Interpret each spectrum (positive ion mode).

{"spectrum_id": "S1", "charge": "1+", "precursor_mz": 139.1112, "ms2": [[56.9653, 10], [69.0340, 10, "C4H5O+ (C5H10 lost)"], [69.0705, 36, "C5H9+ (C4H6O lost)"], [79.0546, 19, "C6H7+ (C3H8O lost)"], [81.0703, 20, "C6H9+ (C3H6O lost)"], [83.0495, 100, "C5H7O+ (C4H8 lost)"], [84.9601, 64], [93.0702, 58, "C7H9+ (C2H6O lost)"], [95.0859, 23, "C7H11+ (C2H4O lost)"], [97.0650, 19, "C6H9O+ (C3H6 lost)"], [112.0394, 12], [121.0284, 10], [121.1011, 47, "C9H13+ (H2O lost)"], [139.1114, 65, "precursor"]]}
Assignment: Ion formula C9H15O+; adduct and structure open. Elutes at 1.9 min.
Chance of each structure for C9H14O [M+H]+: Trans,cis-2,6-Nonadienal, CCC=CCCC=CC=O, p=0.14; 7-methyloct-6-en-1-yn-3-ol, C#CC(O)CCC=C(C)C, p=0.05; CC(C)C1C=CC(=O)CC1, p=0.05; other, p=0.76

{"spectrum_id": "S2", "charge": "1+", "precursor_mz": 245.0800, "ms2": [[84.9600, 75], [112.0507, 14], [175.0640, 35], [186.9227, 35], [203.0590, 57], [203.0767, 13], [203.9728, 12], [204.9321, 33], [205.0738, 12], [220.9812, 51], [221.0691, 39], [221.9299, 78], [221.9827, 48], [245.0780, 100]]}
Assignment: No annotation. Elutes at 1.2 min.

{"spectrum_id": "S3", "charge": "1+", "precursor_mz": 111.1168, "ms2": [[55.0548, 27, "C4H7+ (C4H8 lost)"], [56.9654, 8], [67.0548, 9, "C5H7+ (C3H8 lost)"], [68.0501, 4], [69.0704, 100, "C5H9+ (C3H6 lost)"], [72.9203, 4], [83.0495, 8], [83.0858, 5, "C6H11+ (C2H4 lost)"], [91.0548, 9], [93.0702, 25], [95.0495, 6]]}
Assignment: Ion formula C8H15+; adduct and structure open. Elutes at 1.8 min.

{"spectrum_id": "S4", "charge": "1+", "precursor_mz": 130.0495, "ms2": [[55.0549, 3], [69.0705, 9], [71.0496, 4], [73.0653, 9], [74.0968, 3], [83.0859, 3], [84.0448, 100, "C4H6NO+ (CH2O2 lost)"], [85.0287, 3], [85.0481, 3], [85.0650, 4], [88.0760, 16], [88.1123, 4], [130.0500, 19, "precursor"]]}
Assignment: Ion formula C5H8NO3+; adduct and structure open. Elutes at 1.9 min.
Chance of each structure: glutamic acid, NC(CCC(=O)O)C(=O)O as [M+H-H2O]+, p=0.30; Pyroglutamic acid, O=C1CCC(C(=O)O)N1 as [M+H]+, p=0.08; 4-hydroxy-2,3-dihydro-1H-pyrrole-2-carboxylic acid, O=C(O)C1CC(O)=CN1 as [M+H]+, p=0.04; other, p=0.58

{"spectrum_id": "S5", "charge": "1+", "precursor_mz": 199.1689, "ms2": [[55.0548, 6, "C4H7+"], [69.0704, 100, "C5H9+"], [74.0969, 18], [81.0702, 6, "C6H9+"], [83.0859, 8, "C6H11+"], [85.0287, 4], [86.0322, 4], [95.0858, 5, "C7H11+"], [100.0759, 6], [107.0855, 2], [111.1169, 47, "C8H15+ (C4H8O2 lost)"], [121.1011, 6, "C9H13+ (C3H10O2 lost)"], [128.0419, 4], [163.1476, 5, "C12H19+ (2 H2O lost)"]]}
Assignment: Ion formula C12H23O2+; adduct and structure open. Elutes at 1.9 min.

{"spectrum_id": "S6", "charge": "1+", "precursor_mz": 207.1585, "ms2": [[59.0497, 18, "C3H7O+"], [73.0652, 100, "C4H9O+"], [84.9600, 71], [87.0444, 7, "C4H7O2+"], [102.9702, 3], [116.9634, 3], [125.9860, 19], [143.0015, 2], [143.9961, 3], [161.0121, 5], [162.0079, 2], [178.9995, 3], [189.0436, 2], [189.0601, 2]]}
Assignment: Ion C10H23O4+, likely [M+H]+ of C10H22O4; structure open. Elutes at 1.4 min.
Chance of each structure for C10H22O4 [M+H]+: COCC(C)OCC(C)OCC(C)O, p=0.29; 2-[2-(2-methoxypropoxy)propoxy]propan-1-ol, COC(C)COC(C)COC(C)CO, p=0.11; 2-[1-(1-methoxypropan-2-yloxy)propan-2-yloxy]propan-1-ol, COCC(C)OCC(C)OC(C)CO, p=0.04; 1-[1-(2-methoxypropoxy)propan-2-yloxy]propan-2-ol, COC(C)COCC(C)OCC(C)O, p=0.04; other, p=0.52

{"spectrum_id": "S7", "charge": "1+", "precursor_mz": 157.1218, "ms2": [[55.0549, 21, "C4H7+"], [69.0704, 100, "C5H9+ (C4H8O2 lost)"], [81.0702, 33, "C6H9+ (C3H8O2 lost)"], [83.0496, 21, "C5H7O+ (C4H10O lost)"], [93.0702, 46, "C7H9+ (C2H8O2 lost)"], [95.0854, 30, "C7H11+ (C2H6O2 lost)"], [97.0649, 56, "C6H9O+ (C3H8O lost)"], [97.1013, 27, "C7H13+ (C2H4O2 lost)"], [102.0916, 21], [111.0806, 37, "C7H11O+ (C2H6O lost)"], [111.9685, 69], [121.1011, 40, "C9H13+ (2 H2O lost)"], [139.0754, 38], [139.1113, 48, "C9H15O+ (H2O lost)"]]}
Assignment: Ion C9H17O2+, likely [M+H]+ of C9H16O2; structure open. Elutes at 2.0 min.
Chance of each structure for C9H16O2 [M+H]+: Delta-nonalactone, CCCCC1CCCC(=O)O1, p=0.11; Hept-trans-2-en-1-yl acetate, CCCCC=CCOC(C)=O, p=0.07; Allyl hexanoate, C=CCOC(=O)CCCCC, p=0.07; hex-2-en-1-yl propanoate, CCCC=CCOC(=O)CC, p=0.04; other, p=0.71

{"spectrum_id": "S8", "charge": "1+", "precursor_mz": 101.0598, "ms2": [[53.0393, 5, "C4H5+ (CH4O2 lost)"], [55.0549, 100, "C4H7+ (CH2O2 lost)"], [56.9653, 5], [57.0705, 4], [58.0659, 4], [59.0498, 50, "C3H7O+ (C2H2O lost)"], [60.0449, 5], [73.0289, 5, "C3H5O2+ (C2H4 lost)"], [73.0653, 4], [74.0606, 16], [74.0969, 15], [83.0496, 80, "C5H7O+ (H2O lost)"], [85.0290, 5, "C4H5O2+ (CH4 lost)"], [101.0598, 83, "precursor"]]}
Assignment: Ion C5H9O2+, likely [M+H]+ of C5H8O2; structure open. Elutes at 2.1 min.
Chance of each structure for C5H8O2 [M+H]+: Acetylacetone, CC(=O)CC(C)=O, p=0.35; 4-Oxopentanal, CC(=O)CCC=O, p=0.10; Glutaraldehyde, O=CCCCC=O, p=0.09; other, p=0.46

{"spectrum_id": "S9", "charge": "1+", "precursor_mz": 135.1009, "ms2": [[59.0497, 4, "C3H7O+ (C3H8O2 lost)"], [73.0653, 100, "C4H9O+ (C2H6O2 lost)"], [74.0688, 2], [89.0601, 19, "C4H9O2+ (C2H6O lost)"], [95.0494, 5], [107.0494, 5]]}
Assignment: Ion formula C6H15O3+; adduct and structure open. Elutes at 1.6 min.

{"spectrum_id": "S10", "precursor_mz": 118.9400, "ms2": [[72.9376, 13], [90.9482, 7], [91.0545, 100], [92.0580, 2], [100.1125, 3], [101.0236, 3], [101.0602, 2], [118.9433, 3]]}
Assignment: Unknown. Elutes at 2.1 min.

{"spectrum_id": "S11", "charge": "1+", "precursor_mz": 139.1111, "ms2": [[56.9654, 68], [69.0340, 15, "C4H5O+ (C5H10 lost)"], [69.0705, 43, "C5H9+ (C4H6O lost)"], [79.0546, 21, "C6H7+ (C3H8O lost)"], [81.0703, 27, "C6H9+ (C3H6O lost)"], [83.0495, 100, "C5H7O+ (C4H8 lost)"], [84.9600, 73], [93.0702, 61, "C7H9+ (C2H6O lost)"], [95.0858, 27, "C7H11+ (C2H4O lost)"], [97.0650, 22, "C6H9O+ (C3H6 lost)"], [112.0397, 13], [121.0398, 19], [121.1009, 48, "C9H13+ (H2O lost)"], [139.1113, 72, "precursor"]]}
Assignment: Ion formula C9H15O+; adduct and structure open. Elutes at 1.7 min.
Chance of each structure for C9H14O [M+H]+: Trans,cis-2,6-Nonadienal, CCC=CCCC=CC=O, p=0.14; 7-methyloct-6-en-1-yn-3-ol, C#CC(O)CCC=C(C)C, p=0.05; CC(C)C1C=CC(=O)CC1, p=0.05; other, p=0.76

{"spectrum_id": "S12", "charge": "1+", "precursor_mz": 130.0495, "ms2": [[55.0548, 4], [57.0704, 4], [69.0704, 10], [70.9421, 3], [71.0495, 3], [73.0653, 9], [74.0969, 6], [83.0857, 3], [84.0447, 100, "C4H6NO+ (CH2O2 lost)"], [85.0479, 3], [85.0650, 4], [88.0760, 14], [88.1122, 4], [130.0499, 20, "precursor"]]}
Assignment: Ion formula C5H8NO3+; adduct and structure open. Elutes at 2.1 min.
Chance of each structure: glutamic acid, NC(CCC(=O)O)C(=O)O as [M+H-H2O]+, p=0.30; Pyroglutamic acid, O=C1CCC(C(=O)O)N1 as [M+H]+, p=0.08; 4-hydroxy-2,3-dihydro-1H-pyrrole-2-carboxylic acid, O=C(O)C1CC(O)=CN1 as [M+H]+, p=0.04; other, p=0.58

{"spectrum_id": "S13", "charge": "1+", "precursor_mz": 236.1121, "ms2": [[57.0340, 9, "C3H5O+"], [81.0339, 8, "C5H5O+"], [95.0859, 9, "C7H11+"], [99.0440, 9, "C5H7O2+"], [101.0597, 9, "C5H9O2+"], [113.9637, 8], [116.9633, 15], [144.9578, 29], [159.0645, 100, "C7H11O4+ (C2H7NO2 lost)"], [161.9602, 9], [162.9685, 26], [164.9844, 11], [218.1089, 9], [218.9572, 11]]}
Assignment: Ion formula C9H18NO6+; adduct and structure open. Elutes at 2.0 min.
Chance of each structure for C9H14O6 [M+NH4]+: triacetin, CC(=O)OCC(COC(C)=O)OC(C)=O, p=0.30; other, p=0.70

{"spectrum_id": "S14", "charge": "1+", "precursor_mz": 135.1011, "ms2": [[59.0497, 5, "C3H7O+ (C3H8O2 lost)"], [73.0653, 100, "C4H9O+ (C2H6O2 lost)"], [74.0686, 4], [89.0600, 22, "C4H9O2+ (C2H6O lost)"], [95.0495, 4], [107.0495, 7], [117.0912, 4]]}
Assignment: Ion formula C6H15O3+; adduct and structure open. Elutes at 2.1 min.

{"spectrum_id": "S15", "charge": "1+", "precursor_mz": 180.1589, "ms2": [[55.0548, 14, "C4H7+"], [57.0705, 24, "C4H9+"], [69.0339, 12, "C4H5O+"], [78.9974, 11], [85.0287, 26], [89.0599, 100, "C4H9O2+ (C4H13NO lost)"], [105.0336, 19], [106.9918, 32], [107.0702, 49, "C4H11O3+ (C4H11N lost)"], [116.9632, 20], [118.9786, 16], [127.0387, 12], [134.9736, 18], [163.1325, 34, "C8H19O3+ (NH3 lost)"]]}
Assignment: Ion formula C8H22NO3+; adduct and structure open. Elutes at 2.0 min.

{"spectrum_id": "S16", "charge": "1+", "precursor_mz": 313.1427, "ms2": [[84.9603, 3], [91.0546, 100, "C7H7+"], [92.0579, 4], [136.0617, 5], [149.0230, 46, "C8H5O3+"], [150.0259, 2], [174.9003, 4], [180.0878, 4], [192.9109, 4], [202.8954, 4], [220.9053, 5], [230.8892, 8], [248.8998, 10], [266.9110, 2]]}
Assignment: [M+H]+ of C19H20O4: Benzyl butyl phthalate, CCCCOC(=O)c1ccccc1C(=O)OCc1ccccc1, or an isomer much like it. Elutes at 1.4 min.
Chance of each structure for C19H20O4 [M+H]+: Benzyl butyl phthalate, CCCCOC(=O)c1ccccc1C(=O)OCc1ccccc1, p=0.47; other, p=0.53

{"spectrum_id": "S17", "charge": "1+", "precursor_mz": 135.1012, "ms2": [[59.0498, 3], [71.0496, 5, "C4H7O+ (C2H8O2 lost)"], [72.9376, 2], [73.0653, 100, "C4H9O+ (C2H6O2 lost)"], [74.0686, 4], [89.0600, 21, "C4H9O2+ (C2H6O lost)"], [95.0493, 6], [107.0492, 9], [107.0860, 3], [117.0911, 3]]}
Assignment: Ion formula C6H15O3+; adduct and structure open. Elutes at 1.9 min.

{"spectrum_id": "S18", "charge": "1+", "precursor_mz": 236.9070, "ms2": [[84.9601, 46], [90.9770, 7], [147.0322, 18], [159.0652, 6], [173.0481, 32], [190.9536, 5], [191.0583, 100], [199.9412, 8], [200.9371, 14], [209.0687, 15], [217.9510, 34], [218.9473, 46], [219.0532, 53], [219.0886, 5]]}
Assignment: Unassigned. Elutes at 1.3 min.

{"spectrum_id": "S19", "charge": "1+", "precursor_mz": 111.1168, "ms2": [[55.0186, 5], [55.0550, 31, "C4H7+ (C4H8 lost)"], [67.0547, 4, "C5H7+ (C3H8 lost)"], [69.0705, 100, "C5H9+ (C3H6 lost)"], [72.9192, 5], [83.0495, 17], [83.0859, 6, "C6H11+ (C2H4 lost)"], [88.0045, 32], [89.0025, 4], [91.0544, 15], [93.0703, 29], [95.0495, 6], [97.0097, 10]]}
Assignment: Ion formula C8H15+; adduct and structure open. Elutes at 2.2 min.

{"spectrum_id": "S20", "charge": "1+", "precursor_mz": 199.1688, "ms2": [[55.0548, 6, "C4H7+"], [57.0705, 2], [67.0547, 3], [69.0704, 100, "C5H9+"], [74.0969, 13], [81.0703, 2], [83.0858, 9, "C6H11+"], [95.0859, 2], [100.0760, 5], [107.0853, 4, "C8H11+ (C4H12O2 lost)"], [111.1168, 46, "C8H15+ (C4H8O2 lost)"], [121.1007, 3]]}
Assignment: Ion C12H23O2+, likely [M+H]+ of C12H22O2; structure open. Elutes at 2.1 min.

{"spectrum_id": "S21", "charge": "1+", "precursor_mz": 101.0597, "ms2": [[53.0393, 4, "C4H5+ (CH4O2 lost)"], [55.0549, 100, "C4H7+ (CH2O2 lost)"], [56.9655, 5], [57.0462, 3], [57.0705, 8, "C4H9+ (CO2 lost)"], [58.0656, 4], [59.0498, 55, "C3H7O+ (C2H2O lost)"], [72.0536, 4], [73.0650, 4], [74.0603, 11], [74.0969, 27], [83.0495, 71, "C5H7O+ (H2O lost)"], [90.0230, 4], [101.0598, 83, "precursor"]]}
Assignment: Ion formula C5H9O2+; adduct and structure open. May be an in-source fragment. Elutes at 2.2 min.

{"spectrum_id": "S22", "charge": "1+", "precursor_mz": 101.0598, "ms2": [[53.0393, 6, "C4H5+ (CH4O2 lost)"], [55.0549, 100, "C4H7+ (CH2O2 lost)"], [56.9654, 65], [57.0706, 5, "C4H9+ (CO2 lost)"], [59.0498, 41, "C3H7O+ (C2H2O lost)"], [60.9582, 7], [69.0102, 4], [74.0604, 8], [74.0968, 22], [78.0156, 5], [79.0180, 7], [83.0495, 84, "C5H7O+ (H2O lost)"], [84.9601, 5], [101.0599, 75, "precursor"]]}
Assignment: Ion C5H9O2+, likely [M+H]+ of C5H8O2; structure open. Elutes at 1.5 min.
Chance of each structure for C5H8O2 [M+H]+: Acetylacetone, CC(=O)CC(C)=O, p=0.35; 4-Oxopentanal, CC(=O)CCC=O, p=0.10; Glutaraldehyde, O=CCCCC=O, p=0.09; other, p=0.46

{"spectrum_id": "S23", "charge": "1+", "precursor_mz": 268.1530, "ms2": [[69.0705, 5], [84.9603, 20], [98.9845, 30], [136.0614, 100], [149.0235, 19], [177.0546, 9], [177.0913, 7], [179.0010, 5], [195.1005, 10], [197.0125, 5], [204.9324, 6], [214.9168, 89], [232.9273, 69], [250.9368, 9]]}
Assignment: Unassigned. Elutes at 1.4 min.

{"spectrum_id": "S24", "charge": "1+", "precursor_mz": 151.1100, "ms2": [[59.0499, 19, "C3H7O+ (C7H8 lost)"], [73.0654, 100, "C4H9O+ (C6H6 lost)"], [81.0703, 7, "C6H9+ (C4H6O lost)"], [89.0601, 82], [93.0704, 17, "C7H9+ (C3H6O lost)"], [107.0858, 31, "C8H11+ (C2H4O lost)"], [109.0649, 28, "C7H9O+ (C3H6 lost)"], [109.1015, 8, "C8H13+ (C2H2O lost)"], [117.0909, 19], [123.0809, 9, "C8H11O+ (C2H4 lost)"], [132.9583, 15], [133.1015, 8, "C10H13+ (H2O lost)"], [135.1013, 39], [151.1118, 20, "precursor"]]}
Assignment: Ion formula C10H15O+; adduct and structure open. Elutes at 1.0 min.

{"spectrum_id": "S25", "charge": "1+", "precursor_mz": 101.0598, "ms2": [[55.0549, 100, "C4H7+ (CH2O2 lost)"], [56.9655, 66], [57.0705, 7, "C4H9+ (CO2 lost)"], [58.0658, 8], [59.0499, 56, "C3H7O+ (C2H2O lost)"], [60.0449, 6], [70.0131, 7], [74.0605, 20], [74.0970, 22], [79.0182, 30], [83.0496, 56, "C5H7O+ (H2O lost)"], [85.0288, 22, "C4H5O2+ (CH4 lost)"], [88.0234, 9], [101.0599, 86, "precursor"]]}
Assignment: Ion C5H9O2+, likely [M+H]+ of C5H8O2; structure open. Elutes at 1.7 min.
Chance of each structure for C5H8O2 [M+H]+: Acetylacetone, CC(=O)CC(C)=O, p=0.35; 4-Oxopentanal, CC(=O)CCC=O, p=0.10; Glutaraldehyde, O=CCCCC=O, p=0.09; other, p=0.46

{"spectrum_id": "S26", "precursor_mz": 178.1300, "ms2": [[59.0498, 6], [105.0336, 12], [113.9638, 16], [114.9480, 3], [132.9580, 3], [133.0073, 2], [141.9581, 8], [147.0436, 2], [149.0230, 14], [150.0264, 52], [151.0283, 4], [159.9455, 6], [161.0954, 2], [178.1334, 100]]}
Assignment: Not annotated. Elutes at 2.1 min.

{"spectrum_id": "S27", "charge": "1+", "precursor_mz": 289.0909, "ms2": [[84.9599, 2], [91.0545, 10, "C7H7+"], [95.0492, 14, "C6H7O+"], [107.0492, 30, "C7H7O+"], [108.0530, 3], [119.0854, 100, "C9H11+"], [120.0889, 16], [127.0389, 9, "C6H7O3+"], [135.0801, 27, "C9H11O+"], [136.0836, 3], [148.8114, 2], [175.9957, 2]]}
Assignment: Ion C12H17O8+, likely [M+H]+ of C12H16O8; structure open. Elutes at 1.8 min.

{"spectrum_id": "S28", "charge": "1+", "precursor_mz": 239.1269, "ms2": [[59.0498, 40, "C3H7O+"], [89.0600, 6, "C4H9O2+"], [103.0756, 11, "C5H11O2+"], [105.0336, 100, "C7H5O+"], [106.0370, 4], [119.0856, 4, "C9H11+"], [146.9738, 6], [148.8078, 4], [149.0233, 5], [163.0748, 98, "C10H11O2+ (C3H8O2 lost)"], [170.9137, 6], [193.9300, 22], [195.1230, 4], [211.9408, 6]]}
Assignment: Ion C13H19O4+, likely [M+H]+ of C13H18O4; structure open. Elutes at 2.1 min.
Chance of each structure for C13H18O4 [M+H]+: 2-[2-(2-methoxyethoxy)ethoxy]-1-phenylethanone, COCCOCCOCC(=O)c1ccccc1, p=0.14; 1-(2-hydroxypropoxy)propan-2-yl benzoate, CC(O)COCC(C)OC(=O)c1ccccc1, p=0.09; other, p=0.77

{"spectrum_id": "S29", "charge": "1+", "precursor_mz": 111.1168, "ms2": [[55.0185, 6], [55.0549, 32, "C4H7+ (C4H8 lost)"], [56.9654, 5], [67.0548, 6, "C5H7+ (C3H8 lost)"], [68.0500, 4], [69.0705, 100, "C5H9+ (C3H6 lost)"], [83.0497, 14], [83.0861, 7, "C6H11+ (C2H4 lost)"], [88.0048, 4], [90.0220, 5], [91.0547, 16], [93.0703, 23], [95.0495, 7], [97.0102, 5]]}
Assignment: Ion formula C8H15+; adduct and structure open. Elutes at 2.0 min.

{"spectrum_id": "S30", "charge": "1+", "precursor_mz": 139.1112, "ms2": [[55.0549, 5, "C4H7+ (C5H8O lost)"], [69.0341, 8, "C4H5O+ (C5H10 lost)"], [69.0704, 37, "C5H9+ (C4H6O lost)"], [79.0546, 25, "C6H7+ (C3H8O lost)"], [81.0703, 25, "C6H9+ (C3H6O lost)"], [83.0496, 100, "C5H7O+ (C4H8 lost)"], [84.9601, 34], [93.0701, 62, "C7H9+ (C2H6O lost)"], [95.0859, 26, "C7H11+ (C2H4O lost)"], [97.0650, 23, "C6H9O+ (C3H6 lost)"], [98.9617, 7], [121.0285, 10], [121.1011, 54, "C9H13+ (H2O lost)"], [139.1113, 73, "precursor"]]}
Assignment: Ion formula C9H15O+; adduct and structure open. Elutes at 2.2 min.

{"spectrum_id": "S31", "charge": "1+", "precursor_mz": 239.1271, "ms2": [[59.0498, 32, "C3H7O+"], [89.0601, 9, "C4H9O2+"], [91.0548, 9, "C7H7+"], [95.0857, 3], [103.0758, 5, "C5H11O2+"], [105.0336, 100, "C7H5O+"], [119.0855, 5, "C9H11+"], [123.1170, 3], [137.9644, 4], [149.0232, 6], [155.9751, 4], [163.0747, 78, "C10H11O2+ (C3H8O2 lost)"], [164.0786, 5], [193.0166, 3]]}
Assignment: Ion C13H19O4+, likely [M+H]+ of C13H18O4; structure open. Elutes at 1.0 min.
Chance of each structure for C13H18O4 [M+H]+: 2-[2-(2-methoxyethoxy)ethoxy]-1-phenylethanone, COCCOCCOCC(=O)c1ccccc1, p=0.14; 1-(2-hydroxypropoxy)propan-2-yl benzoate, CC(O)COCC(C)OC(=O)c1ccccc1, p=0.09; other, p=0.77

{"spectrum_id": "S32", "charge": "1+", "precursor_mz": 101.0597, "ms2": [[53.0392, 4], [55.0550, 100, "C4H7+ (CH2O2 lost)"], [56.0501, 5], [56.9653, 20], [57.0340, 4], [59.0498, 60, "C3H7O+ (C2H2O lost)"], [73.0291, 4, "C3H5O2+ (C2H4 lost)"], [74.0605, 21], [74.0969, 19], [83.0495, 64, "C5H7O+ (H2O lost)"], [84.0529, 3], [85.0290, 7, "C4H5O2+ (CH4 lost)"], [88.0234, 4], [101.0599, 96, "precursor"]]}
Assignment: Ion C5H9O2+, likely [M+H]+ of C5H8O2; structure open. Elutes at 1.9 min.
Chance of each structure for C5H8O2 [M+H]+: Acetylacetone, CC(=O)CC(C)=O, p=0.35; 4-Oxopentanal, CC(=O)CCC=O, p=0.10; Glutaraldehyde, O=CCCCC=O, p=0.09; other, p=0.46

{"spectrum_id": "S33", "charge": "1+", "precursor_mz": 139.1112, "ms2": [[67.0547, 5, "C5H7+ (C4H8O lost)"], [69.0339, 9, "C4H5O+ (C5H10 lost)"], [69.0704, 37, "C5H9+ (C4H6O lost)"], [79.0548, 17, "C6H7+ (C3H8O lost)"], [81.0702, 20, "C6H9+ (C3H6O lost)"], [83.0495, 100, "C5H7O+ (C4H8 lost)"], [84.9600, 48], [93.0701, 50, "C7H9+ (C2H6O lost)"], [95.0856, 18, "C7H11+ (C2H4O lost)"], [97.0651, 11, "C6H9O+ (C3H6 lost)"], [111.0804, 10, "C7H11O+ (C2H4 lost)"], [112.0392, 10], [121.1010, 46, "C9H13+ (H2O lost)"], [139.1114, 55, "precursor"]]}
Assignment: Ion formula C9H15O+; adduct and structure open. Elutes at 2.0 min.
Chance of each structure for C9H14O [M+H]+: Trans,cis-2,6-Nonadienal, CCC=CCCC=CC=O, p=0.14; 7-methyloct-6-en-1-yn-3-ol, C#CC(O)CCC=C(C)C, p=0.05; CC(C)C1C=CC(=O)CC1, p=0.05; other, p=0.76

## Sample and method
The study covers: Bacteria, Fungi
MS platform: Q Exactive Plus
This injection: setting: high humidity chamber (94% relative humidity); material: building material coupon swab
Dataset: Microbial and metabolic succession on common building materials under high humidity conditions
